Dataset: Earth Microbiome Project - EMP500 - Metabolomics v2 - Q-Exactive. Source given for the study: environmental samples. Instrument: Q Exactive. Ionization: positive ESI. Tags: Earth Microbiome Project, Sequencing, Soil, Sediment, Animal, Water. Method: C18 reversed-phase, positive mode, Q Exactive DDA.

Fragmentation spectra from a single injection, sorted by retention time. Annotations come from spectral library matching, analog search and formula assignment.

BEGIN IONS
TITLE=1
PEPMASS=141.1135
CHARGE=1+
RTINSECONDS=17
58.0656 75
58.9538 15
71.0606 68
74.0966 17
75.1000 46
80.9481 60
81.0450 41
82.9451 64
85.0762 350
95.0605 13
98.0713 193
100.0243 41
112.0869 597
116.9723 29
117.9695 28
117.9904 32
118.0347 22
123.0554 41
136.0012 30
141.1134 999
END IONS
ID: Level 3: C6H12N4 | [M+H]+ | Methenamine or isomer | C1N2CN3CN1CN(C2)C3.
Peaks:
- 58.0656 C3H8N+ loss of C3H5N3
- 71.0606 C3H7N2+ loss of C3H6N2
- 85.0762 C4H9N2+ loss of C2H4N2
- 98.0713 C4H8N3+ loss of C2H5N
- 112.0869 C5H10N3+ loss of CH3N
- 141.1134 precursor

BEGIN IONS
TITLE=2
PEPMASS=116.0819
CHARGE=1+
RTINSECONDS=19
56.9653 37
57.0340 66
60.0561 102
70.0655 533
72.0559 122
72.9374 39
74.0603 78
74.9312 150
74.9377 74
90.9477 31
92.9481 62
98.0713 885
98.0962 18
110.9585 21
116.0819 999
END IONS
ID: Ion formula C4H10N3O+; adduct and structure open.
Peaks:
- 57.0340 C3H5O+ loss of CH5N3
- 74.0603 C3H8NO+ loss of CH2N2
- 98.0713 C4H8N3+ loss of H2O
- 116.0819 precursor
Ranked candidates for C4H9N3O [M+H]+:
- 2-amino-1,4,5,6-tetrahydropyrimidin-6-ol, NC1=NCCC(O)N1: 34%
- 2-(3-oxopropyl)guanidine, NC(N)=NCCC=O: 4%
- not listed: 62%

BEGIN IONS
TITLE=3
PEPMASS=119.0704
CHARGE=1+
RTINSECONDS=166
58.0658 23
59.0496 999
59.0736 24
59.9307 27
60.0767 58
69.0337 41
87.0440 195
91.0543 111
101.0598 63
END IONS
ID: Ion C5H11O3+, likely [M+H]+ of C5H10O3; structure open.
Peaks:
- 59.0496 C3H7O+ loss of C2H4O2
- 69.0337 C4H5O+ loss of CH6O2
- 87.0440 C4H7O2+ loss of CH4O
- 101.0598 C5H9O2+ loss of H2O
Ranked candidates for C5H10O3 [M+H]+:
- COC(=O)CC(C)O: 19%
- 3-hydroxypentanoic acid, CCC(O)CC(=O)O: 10%
- 3-methoxybutanoic acid, COC(C)CC(=O)O: 5%
- not listed: 66%

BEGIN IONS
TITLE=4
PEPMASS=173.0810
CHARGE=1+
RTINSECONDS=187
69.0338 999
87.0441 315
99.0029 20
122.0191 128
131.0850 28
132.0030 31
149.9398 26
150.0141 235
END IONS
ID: Ion formula C8H13O4+; adduct and structure open.
Peaks:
- 69.0338 C4H5O+
- 87.0441 C4H7O2+ loss of C4H6O2

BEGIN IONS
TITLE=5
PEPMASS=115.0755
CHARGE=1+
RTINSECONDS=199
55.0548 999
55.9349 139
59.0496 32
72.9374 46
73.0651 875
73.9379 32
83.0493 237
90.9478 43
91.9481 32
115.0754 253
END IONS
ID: Ion formula C6H11O2+; adduct and structure open.
Peaks:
- 55.0548 C4H7+ loss of C2H4O2
- 73.0651 C4H9O+ loss of C2H2O
- 83.0493 C5H7O+ loss of CH4O
- 115.0754 precursor

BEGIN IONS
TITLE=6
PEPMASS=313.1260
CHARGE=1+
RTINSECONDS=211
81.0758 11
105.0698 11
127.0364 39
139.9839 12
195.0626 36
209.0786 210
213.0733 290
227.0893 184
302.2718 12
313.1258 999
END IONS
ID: Ion C13H22NaO7+, likely [M+Na]+ of C13H22O7; structure open.
Peaks:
- 127.0364 C4H8NaO3+
- 195.0626 C8H12NaO4+
- 209.0786 C9H14NaO4+
- 213.0733 C8H14NaO5+
- 227.0893 C9H16NaO5+ loss of C4H6O2
- 313.1258 precursor
Ranked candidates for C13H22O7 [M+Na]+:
- COC(=O)CC(C)OC(=O)CC(C)OC(=O)CC(C)O: 13%
- not listed: 87%

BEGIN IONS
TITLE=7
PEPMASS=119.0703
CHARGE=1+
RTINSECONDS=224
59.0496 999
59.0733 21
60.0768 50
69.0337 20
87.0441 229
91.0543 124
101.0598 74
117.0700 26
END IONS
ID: Ion C5H11O3+, likely [M+H]+ of C5H10O3; structure open.
Peaks:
- 59.0496 C3H7O+ loss of C2H4O2
- 87.0441 C4H7O2+ loss of CH4O
- 101.0598 C5H9O2+ loss of H2O
Ranked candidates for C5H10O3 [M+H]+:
- COC(=O)CC(C)O: 24%
- 3-hydroxypentanoic acid, CCC(O)CC(=O)O: 10%
- 3-methoxybutanoic acid, COC(C)CC(=O)O: 5%
- not listed: 61%

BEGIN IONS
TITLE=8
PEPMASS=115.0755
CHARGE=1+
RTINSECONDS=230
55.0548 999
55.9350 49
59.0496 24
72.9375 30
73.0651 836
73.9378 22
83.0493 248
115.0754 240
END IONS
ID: Ion formula C6H11O2+; adduct and structure open.
Peaks:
- 55.0548 C4H7+ loss of C2H4O2
- 73.0651 C4H9O+ loss of C2H2O
- 83.0493 C5H7O+ loss of CH4O
- 115.0754 precursor

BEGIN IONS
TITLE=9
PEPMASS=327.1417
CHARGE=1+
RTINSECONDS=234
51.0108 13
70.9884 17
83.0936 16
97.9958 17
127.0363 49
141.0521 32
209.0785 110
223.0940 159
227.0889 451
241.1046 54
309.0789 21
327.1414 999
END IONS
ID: Ion C14H24NaO7+, likely [M+Na]+ of C14H24O7; structure open.
Peaks:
- 127.0363 C4H8NaO3+
- 141.0521 C5H10NaO3+
- 209.0785 C9H14NaO4+
- 223.0940 C10H16NaO4+
- 227.0889 C9H16NaO5+
- 241.1046 C10H18NaO5+ loss of C4H6O2
- 327.1414 precursor

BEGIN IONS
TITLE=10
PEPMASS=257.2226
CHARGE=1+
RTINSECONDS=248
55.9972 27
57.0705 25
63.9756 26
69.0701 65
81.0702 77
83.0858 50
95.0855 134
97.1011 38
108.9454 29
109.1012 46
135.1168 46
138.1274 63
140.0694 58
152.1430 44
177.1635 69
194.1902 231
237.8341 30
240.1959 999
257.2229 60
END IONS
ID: Ion C14H29N2O2+, likely [M+H]+ of C14H28N2O2; structure open.
Peaks:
- 69.0701 C5H9+
- 81.0702 C6H9+
- 83.0858 C6H11+
- 95.0855 C7H11+
- 109.1012 C8H13+
- 135.1168 C10H15+
- 138.1274 C9H16N+
- 152.1430 C10H18N+
- 177.1635 C13H21+ loss of CH8N2O2
- 194.1902 C13H24N+ loss of CH5NO2
- 240.1959 C14H26NO2+ loss of NH3
- 257.2229 precursor
Ranked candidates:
- tetradecanediamide, NC(=O)CCCCCCCCCCCCC(N)=O as [M+H]+: 44%
- 13-cyanotridecanoic acid, N#CCCCCCCCCCCCCC(=O)O as [M+NH4]+: 7%
- not listed: 49%

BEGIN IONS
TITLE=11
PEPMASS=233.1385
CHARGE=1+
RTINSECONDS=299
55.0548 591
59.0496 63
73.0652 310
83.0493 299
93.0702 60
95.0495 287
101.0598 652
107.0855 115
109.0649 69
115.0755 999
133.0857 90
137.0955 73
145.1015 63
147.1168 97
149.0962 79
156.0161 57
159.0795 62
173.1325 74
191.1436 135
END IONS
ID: Ion C11H21O5+, likely [M+H]+ of C11H20O5; structure open.
Peaks:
- 55.0548 C4H7+
- 59.0496 C3H7O+
- 73.0652 C4H9O+
- 83.0493 C5H7O+
- 93.0702 C7H9+
- 95.0495 C6H7O+
- 101.0598 C5H9O2+
- 107.0855 C8H11+
- 109.0649 C7H9O+
- 115.0755 C6H11O2+
- 133.0857 C6H13O3+
- 137.0955 C9H13O+ loss of C2H8O4
- 149.0962 C10H13O+ loss of CH8O4

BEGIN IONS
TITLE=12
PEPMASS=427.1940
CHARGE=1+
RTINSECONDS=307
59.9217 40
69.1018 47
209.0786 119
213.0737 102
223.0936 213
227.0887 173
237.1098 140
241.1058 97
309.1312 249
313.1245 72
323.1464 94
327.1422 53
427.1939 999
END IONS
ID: Ion C19H32NaO9+, likely [M+Na]+ of C19H32O9; structure open.
Peaks:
- 209.0786 C9H14NaO4+
- 213.0737 C8H14NaO5+
- 223.0936 C10H16NaO4+
- 227.0887 C9H16NaO5+
- 237.1098 C11H18NaO4+
- 309.1312 C14H22NaO6+
- 323.1464 C15H24NaO6+
- 327.1422 C14H24NaO7+
- 427.1939 precursor

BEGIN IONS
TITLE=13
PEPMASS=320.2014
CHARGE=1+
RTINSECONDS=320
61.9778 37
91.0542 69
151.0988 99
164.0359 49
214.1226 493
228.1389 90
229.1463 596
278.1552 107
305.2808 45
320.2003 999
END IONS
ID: Ion C22H26NO+, likely [M+H]+ of C22H25NO; structure open.
Peaks:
- 91.0542 C7H7+
- 151.0988 C9H13NO+•
- 214.1226 C14H16NO+
- 228.1389 C15H18NO+ loss of C7H8
- 229.1463 C15H19NO+•
- 320.2003 precursor

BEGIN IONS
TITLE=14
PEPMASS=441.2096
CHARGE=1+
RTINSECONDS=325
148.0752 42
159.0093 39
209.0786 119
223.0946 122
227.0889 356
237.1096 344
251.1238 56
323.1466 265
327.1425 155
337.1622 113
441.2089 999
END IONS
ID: Ion C20H34NaO9+, likely [M+Na]+ of C20H34O9; structure open.
Peaks:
- 209.0786 C9H14NaO4+
- 223.0946 C10H16NaO4+
- 227.0889 C9H16NaO5+
- 237.1096 C11H18NaO4+
- 323.1466 C15H24NaO6+
- 327.1425 C14H24NaO7+
- 337.1622 C16H26NaO6+
- 441.2089 precursor

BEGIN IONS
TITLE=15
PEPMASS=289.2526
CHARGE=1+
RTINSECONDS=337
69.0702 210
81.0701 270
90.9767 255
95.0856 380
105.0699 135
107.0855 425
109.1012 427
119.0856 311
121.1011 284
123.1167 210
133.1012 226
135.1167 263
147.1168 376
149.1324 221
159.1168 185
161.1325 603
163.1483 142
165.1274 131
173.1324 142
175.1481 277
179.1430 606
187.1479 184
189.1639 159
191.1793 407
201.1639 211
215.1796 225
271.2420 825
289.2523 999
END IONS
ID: Ion formula C20H33O+; adduct and structure open.
Peaks:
- 69.0702 C5H9+
- 81.0701 C6H9+
- 95.0856 C7H11+
- 105.0699 C8H9+
- 107.0855 C8H11+
- 109.1012 C8H13+
- 119.0856 C9H11+
- 121.1011 C9H13+
- 123.1167 C9H15+
- 133.1012 C10H13+
- 135.1167 C10H15+
- 147.1168 C11H15+
- 149.1324 C11H17+
- 159.1168 C12H15+
- 161.1325 C12H17+
- 163.1483 C12H19+
- 165.1274 C11H17O+
- 173.1324 C13H17+
- 175.1481 C13H19+
- 179.1430 C12H19O+
- 187.1479 C14H19+
- 189.1639 C14H21+
- 191.1793 C14H23+ loss of C6H10O
- 201.1639 C15H21+ loss of C5H12O
- 215.1796 C16H23+ loss of C4H10O
- 271.2420 C20H31+ loss of H2O
- 289.2523 precursor

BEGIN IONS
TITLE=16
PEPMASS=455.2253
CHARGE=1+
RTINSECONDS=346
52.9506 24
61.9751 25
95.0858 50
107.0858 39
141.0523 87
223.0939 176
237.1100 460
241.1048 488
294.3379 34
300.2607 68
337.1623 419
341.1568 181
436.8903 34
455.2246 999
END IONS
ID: Ion C21H36NaO9+, likely [M+Na]+ of C21H36O9; structure open.
Peaks:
- 95.0858 C7H11+
- 107.0858 C8H11+
- 141.0523 C5H10NaO3+
- 223.0939 C10H16NaO4+
- 237.1100 C11H18NaO4+
- 241.1048 C10H18NaO5+
- 337.1623 C16H26NaO6+
- 341.1568 C15H26NaO7+
- 455.2246 precursor

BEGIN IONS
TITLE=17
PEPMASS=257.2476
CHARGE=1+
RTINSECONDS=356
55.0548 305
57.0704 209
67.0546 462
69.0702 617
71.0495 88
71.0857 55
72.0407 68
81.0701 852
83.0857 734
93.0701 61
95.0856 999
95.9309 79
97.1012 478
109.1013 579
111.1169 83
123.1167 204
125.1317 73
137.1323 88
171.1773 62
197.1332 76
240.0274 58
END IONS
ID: Ion formula C16H33O2+; adduct and structure open.
Peaks:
- 55.0548 C4H7+
- 57.0704 C4H9+
- 67.0546 C5H7+
- 69.0702 C5H9+
- 71.0495 C4H7O+
- 71.0857 C5H11+
- 81.0701 C6H9+
- 83.0857 C6H11+
- 93.0701 C7H9+
- 95.0856 C7H11+
- 97.1012 C7H13+
- 109.1013 C8H13+
- 111.1169 C8H15+
- 123.1167 C9H15+
- 125.1317 C9H17+
- 137.1323 C10H17+
Ranked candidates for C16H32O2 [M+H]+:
- 16-hydroxyhexadecan-2-one, CC(=O)CCCCCCCCCCCCCCO: 9%
- OCCCCCCC=CCCCCCCCCO (in silico): 8%
- not listed: 83%

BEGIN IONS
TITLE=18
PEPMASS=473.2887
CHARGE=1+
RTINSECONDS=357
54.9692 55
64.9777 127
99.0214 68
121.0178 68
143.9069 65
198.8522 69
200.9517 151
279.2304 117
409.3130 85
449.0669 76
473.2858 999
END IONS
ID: No annotation.

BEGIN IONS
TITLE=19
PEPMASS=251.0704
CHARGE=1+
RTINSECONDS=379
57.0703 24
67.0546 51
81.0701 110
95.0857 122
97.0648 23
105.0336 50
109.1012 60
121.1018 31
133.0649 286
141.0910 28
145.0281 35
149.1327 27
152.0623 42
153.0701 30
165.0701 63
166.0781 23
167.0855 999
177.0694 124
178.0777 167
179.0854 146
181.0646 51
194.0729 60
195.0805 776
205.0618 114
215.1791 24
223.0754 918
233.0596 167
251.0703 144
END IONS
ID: Ion formula C16H11O3+; adduct and structure open.
Peaks:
- 105.0336 C7H5O+
- 165.0701 C13H9+ loss of C3H2O3
- 167.0855 C13H11+ loss of C3O3
- 177.0694 C14H9+ loss of C2H2O3
- 178.0777 C14H10+•
- 179.0854 C14H11+ loss of C2O3
- 181.0646 C13H9O+ loss of C3H2O2
- 195.0805 C14H11O+ loss of C2O2
- 223.0754 C15H11O2+ loss of CO
- 233.0596 C16H9O2+ loss of H2O
- 251.0703 precursor

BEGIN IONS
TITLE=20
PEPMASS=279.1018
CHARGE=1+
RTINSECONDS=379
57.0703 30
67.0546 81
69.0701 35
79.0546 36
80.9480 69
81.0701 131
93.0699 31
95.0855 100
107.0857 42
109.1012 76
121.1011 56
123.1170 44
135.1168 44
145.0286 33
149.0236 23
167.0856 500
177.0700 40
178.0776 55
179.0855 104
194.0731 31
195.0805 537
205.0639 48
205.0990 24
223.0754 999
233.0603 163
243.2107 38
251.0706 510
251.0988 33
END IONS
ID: Ion formula C18H15O3+; adduct and structure open.
Peaks:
- 67.0546 C5H7+
- 81.0701 C6H9+
- 167.0856 C13H11+
- 177.0700 C14H9+
- 179.0855 C14H11+
- 195.0805 C14H11O+ loss of C4H4O2
- 205.0639 C15H9O+ loss of C3H6O2
- 223.0754 C15H11O2+ loss of C3H4O
- 233.0603 C16H9O2+ loss of C2H6O
- 251.0706 C16H11O3+ loss of C2H4
